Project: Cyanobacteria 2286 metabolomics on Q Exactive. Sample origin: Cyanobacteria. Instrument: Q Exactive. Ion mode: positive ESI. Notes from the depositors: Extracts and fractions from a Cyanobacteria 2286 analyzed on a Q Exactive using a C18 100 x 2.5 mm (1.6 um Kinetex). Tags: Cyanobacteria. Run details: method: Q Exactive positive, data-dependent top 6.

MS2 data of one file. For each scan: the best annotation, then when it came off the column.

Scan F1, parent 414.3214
330.697 → 30
252.928 → 36
225.953 → 32
148.061 → 742 C5H10NO4+
130.050 → 1000 C5H8NO3+
102.055 → 266 C4H8NO2+
97.102 → 32 C7H13+
95.086 → 50 C7H11+
84.045 → 727 C4H6NO+
81.070 → 65 C6H9+
71.086 → 57
67.055 → 30
57.071 → 129
57.036 → 28
56.050 → 38
55.055 → 40
ID: Level 2: Glu-C18:0 | C23H43NO5 | [M+H]+ | CCCCCCCCCCCCCCCCCC(=O)NC(CCC(=O)O)C(=O)O Chain, branch and double-bond positions are not determined. It comes off at 591 s.

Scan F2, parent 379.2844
347.259 → 147 C22H35O3+ loss of CH4O
319.267 → 57
260.955 → 27
183.138 → 47 C11H19O2+ loss of C12H20O2
181.123 → 29
135.117 → 41 C10H15+
119.086 → 29
109.065 → 29
101.096 → 679 C6H13O+
95.086 → 92 C7H11+
93.070 → 38
91.055 → 44 C7H7+
81.070 → 118 C6H9+
71.050 → 31
69.070 → 1000 C5H9+
67.055 → 71 C5H7+
59.050 → 27
ID: The ion is C23H39O4+. Confidence 1.00. It comes off at 586 s.

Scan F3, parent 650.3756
616.057 → 36
441.222 → 35
301.167 → 38
220.963 → 33
215.129 → 77 C11H19O4+
211.134 → 73 C12H19O3+
201.113 → 101 C10H17O4+
197.117 → 192 C11H17O3+
187.097 → 56 C9H15O4+
183.103 → 122 C10H15O3+
169.087 → 78 C9H13O3+
115.076 → 256 C6H11O2+
101.060 → 528 C5H9O2+
97.065 → 561 C6H9O+
87.044 → 37
83.049 → 1000 C5H7O+
81.928 → 50
81.923 → 90
81.918 → 44
69.070 → 570 C5H9+
69.034 → 159 C4H5O+
55.055 → 200 C4H7+
ID: Likely formula C31H52O13 ([M+NH4]+, ion C31H56NO13+). Confidence 0.96. It comes off at 562 s.

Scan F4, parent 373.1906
373.193 → 86 C24H25N2O2+ (precursor)
331.750 → 43
326.090 → 39
264.908 → 37
252.140 → 126 C17H18NO+ loss of C7H7NO
251.156 → 149 C17H19N2+ loss of C7H6O2
174.170 → 40
105.070 → 137 C8H9+
105.034 → 1000 C7H5O+
82.947 → 99
82.941 → 116
82.934 → 46
ID: Likely formula C24H24N2O2 ([M+H]+, ion C24H25N2O2+). Likely class: Benzene and substituted derivatives. Confidence 0.96. It comes off at 215 s.
Possible structures for C24H24N2O2 [M+H]+ (probability): 9% N-[2-[4-(2-benzamidoethyl)phenyl]ethyl]benzamide, O=C(NCCc1ccc(CCNC(=O)c2ccccc2)cc1)c1ccccc1; 9% N-[2-[3-(2-benzamidoethyl)phenyl]ethyl]benzamide, O=C(NCCc1cccc(CCNC(=O)c2ccccc2)c1)c1ccccc1; 3% O=C(NCCN(CCc1ccccc1)C(=O)c1ccccc1)c1ccccc1 (in silico); 79% none of these

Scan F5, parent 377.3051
359.295 → 1000 C24H39O2+ loss of H2O
331.300 → 147 C23H39O+ loss of CH2O2
191.143 → 88 C13H19O+ loss of C11H22O2
179.143 → 38 C12H19O+ loss of C12H22O2
175.148 → 56 C13H19+
159.118 → 34 C12H15+
149.097 → 38 C10H13O+
147.117 → 32 C11H15+
135.117 → 33 C10H15+
135.081 → 73 C9H11O+
133.101 → 65 C10H13+
123.081 → 38 C8H11O+
121.101 → 51 C9H13+
119.086 → 73 C9H11+
107.086 → 79 C8H11+
95.086 → 68 C7H11+
93.070 → 32 C7H9+
83.086 → 36 C6H11+
81.070 → 63 C6H9+
69.070 → 79 C5H9+
67.055 → 41 C5H7+
55.055 → 67 C4H7+
ID: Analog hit: FA 18:2;O3 | [M+H-2H2O]+ | delta +84.0939 | +C6H12. Ion formula C24H41O3+. Probably C6H12 more (longer chain); the site is not known. The scaffold is a hypothesis. It comes off at 571 s.

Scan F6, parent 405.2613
405.262 → 1000 C22H38NaO5+ (precursor)
387.251 → 261 C22H36NaO4+ loss of H2O
377.268 → 21
364.195 → 18
305.174 → 22
277.141 → 29
268.922 → 19
223.131 → 778 C11H20NaO3+ loss of C11H18O2
205.121 → 22
ID: Likely formula C22H38O5 ([M+Na]+, ion C22H38NaO5+). Confidence 0.98. It comes off at 568 s.
Possible structures for C22H38O5 [M+Na]+ (probability): 24% CCCCCCC=C(O)C1(COCC2(C(O)=CCCCCCC)CO2)CO1; 76% none of these

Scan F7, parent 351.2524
351.251 → 1000 C21H35O4+ (precursor)
319.228 → 149 C20H31O3+ loss of CH4O
295.190 → 32
197.155 → 44 C12H21O2+ loss of C9H14O2
155.107 → 68 C9H15O2+ loss of C12H20O2
153.091 → 43 C9H13O2+ loss of C12H22O2
147.117 → 36 C11H15+
137.096 → 37 C9H13O+
137.060 → 100 C8H9O2+
135.117 → 65 C10H15+
119.086 → 39 C9H11+
109.101 → 60 C8H13+
105.070 → 34 C8H9+
101.096 → 49 C6H13O+
95.086 → 86 C7H11+
91.054 → 31
81.070 → 123 C6H9+
79.055 → 36 C6H7+
73.065 → 829 C4H9O+
71.050 → 36 C4H7O+
69.070 → 94 C5H9+
67.055 → 59 C5H7+
ID: The ion is C21H35O4+. Confidence 1.00. It comes off at 575 s.

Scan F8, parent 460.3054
460.310 → 214 C27H42NO5+ (precursor)
313.252 → 512 C22H33O+ loss of C5H9NO4
295.244 → 266 C22H31+ loss of C5H11NO5
271.245 → 163
183.118 → 144 C14H15+
159.118 → 200 C12H15+
148.061 → 1000 C5H10NO4+
145.102 → 204 C11H13+
131.086 → 278 C10H11+
130.050 → 826 C5H8NO3+
129.070 → 136 C10H9+
121.102 → 161 C9H13+
119.086 → 200 C9H11+
117.070 → 183 C9H9+
105.070 → 225 C8H9+
102.055 → 454 C4H8NO2+
95.086 → 204 C7H11+
93.070 → 183 C7H9+
91.055 → 178 C7H7+
84.045 → 844 C4H6NO+
81.071 → 171 C6H9+
67.055 → 223 C5H7+
ID: Likely formula C27H41NO5 ([M+H]+, ion C27H42NO5+). Confidence 0.90. It comes off at 581 s.

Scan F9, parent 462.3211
462.324 → 181 C27H44NO5+ (precursor)
315.270 → 207 C22H35O+ loss of C5H9NO4
297.259 → 88 C22H33+ loss of C5H11NO5
217.197 → 69
148.061 → 1000 C5H10NO4+
147.117 → 71 C11H15+
145.102 → 89 C11H13+
135.118 → 81 C10H15+
133.101 → 150 C10H13+
131.086 → 82 C10H11+
130.050 → 745 C5H8NO3+
121.102 → 106 C9H13+
119.086 → 99 C9H11+
107.086 → 63 C8H11+
105.071 → 119 C8H9+
102.055 → 373 C4H8NO2+
95.086 → 113 C7H11+
93.070 → 107 C7H9+
91.055 → 122 C7H7+
84.045 → 738 C4H6NO+
81.070 → 130 C6H9+
67.055 → 146 C5H7+
ID: Likely formula C27H43NO5 ([M+H]+, ion C27H44NO5+). Confidence 0.98. It comes off at 584 s.

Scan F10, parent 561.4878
561.488 → 1000 C36H65O4+ (precursor)
543.476 → 106 C36H63O3+ loss of H2O
525.474 → 72
449.367 → 62
173.134 → 59 C13H17+
159.118 → 97 C12H15+
149.135 → 57
145.102 → 70 C11H13+
135.118 → 67 C10H15+
131.086 → 62 C10H11+
123.118 → 104 C9H15+
121.102 → 105 C9H13+
109.102 → 146 C8H13+
97.102 → 69 C7H13+
95.086 → 302 C7H11+
93.070 → 116 C7H9+
83.086 → 149 C6H11+
81.070 → 385 C6H9+
69.071 → 137 C5H9+
67.055 → 323 C5H7+
57.071 → 55 C4H9+
55.055 → 157 C4H7+
ID: The ion is C36H65O4+. Confidence 1.00. It comes off at 572 s.
Possible structures for C36H66O5 [M+H-H2O]+ (probability): 4% CCCCCCC(O)CC=CCCCCCCCC(=O)OC(=O)CCCCCCCC=CCC(O)CCCCCC; 4% CCCCCC=CCC(CCCCCCCCC(=O)O)OC(CC=CCCCCC)CCCCCCCCC(=O)O; 4% CCCCCCC(CC=CCCCCCCCC(=O)O)OC(CC=CCCCCCCCC(=O)O)CCCCCC; 3% CCCCCCC(O)CC=CCCCCCCCC(=O)OC(CC=CCCCCCCCC(=O)O)CCCCCC; 85% none of these

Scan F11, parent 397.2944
379.287 → 126 C23H39O4+ loss of H2O
347.261 → 193 C22H35O3+ loss of CH6O2
296.240 → 43
262.284 → 45
183.139 → 110 C11H19O2+
165.128 → 48 C11H17O+
147.118 → 129 C11H15+
135.117 → 74 C10H15+
101.096 → 771 C6H13O+
95.086 → 124 C7H11+
91.055 → 49 C7H7+
81.070 → 127 C6H9+
78.884 → 43
71.050 → 48 C4H7O+
69.070 → 1000 C5H9+
67.958 → 39
67.055 → 41 C5H7+
59.050 → 129 C3H7O+
51.995 → 40
ID: Likely formula C23H40O5 ([M+H]+, ion C23H41O5+). Confidence 0.78. It comes off at 587 s.

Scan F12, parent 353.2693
335.259 → 1000 C21H35O3+ loss of H2O
317.248 → 801 C21H33O2+ loss of 2 H2O
289.253 → 312
209.190 → 204
165.128 → 950 C11H17O+ loss of C10H20O3
133.101 → 149 C10H13+
121.101 → 109 C9H13+
119.086 → 180 C9H11+
109.101 → 152 C8H13+
109.065 → 313 C7H9O+
107.086 → 168 C8H11+
105.070 → 172 C8H9+
99.081 → 269
95.086 → 322 C7H11+
93.070 → 196 C7H9+
91.054 → 97 C7H7+
83.086 → 97 C6H11+
81.070 → 407 C6H9+
71.086 → 394
69.070 → 268 C5H9+
67.055 → 194 C5H7+
55.055 → 124 C4H7+
ID: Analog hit: FA 18:2;O3 | [M+H-H2O]+ | delta +42.0470 | +C3H6. That gives C21H37O4+. The scaffold is a hypothesis. It comes off at 573 s.

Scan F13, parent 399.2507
399.254 → 1000 C18H40O7P+ (precursor)
339.194 → 249 C15H32O6P+ loss of C3H8O
299.163 → 104 C12H28O6P+ loss of C6H12O
199.073 → 371 C6H16O5P+
193.908 → 61
178.078 → 43
143.012 → 58 C2H8O5P+
101.097 → 135 C6H13O+
98.985 → 92 H4O4P+
83.086 → 125 C6H11+
82.074 → 52
82.069 → 77
82.065 → 156
82.061 → 79
81.071 → 60 C6H9+
69.070 → 44 C5H9+
67.055 → 65 C5H7+
57.071 → 529 C4H9+
55.055 → 188 C4H7+
ID: Tri(butoxyethyl)phosphate, CCCCOCCOP(=O)(OCCOCCCC)OCCOCCCC; C18H39O7P, [M+H]+. No standard was run. Confidence 0.92. It comes off at 567 s.
Possible structures for C18H39O7P [M+H]+ (probability): 92% Tri(butoxyethyl)phosphate, CCCCOCCOP(=O)(OCCOCCCC)OCCOCCCC; 8% none of these
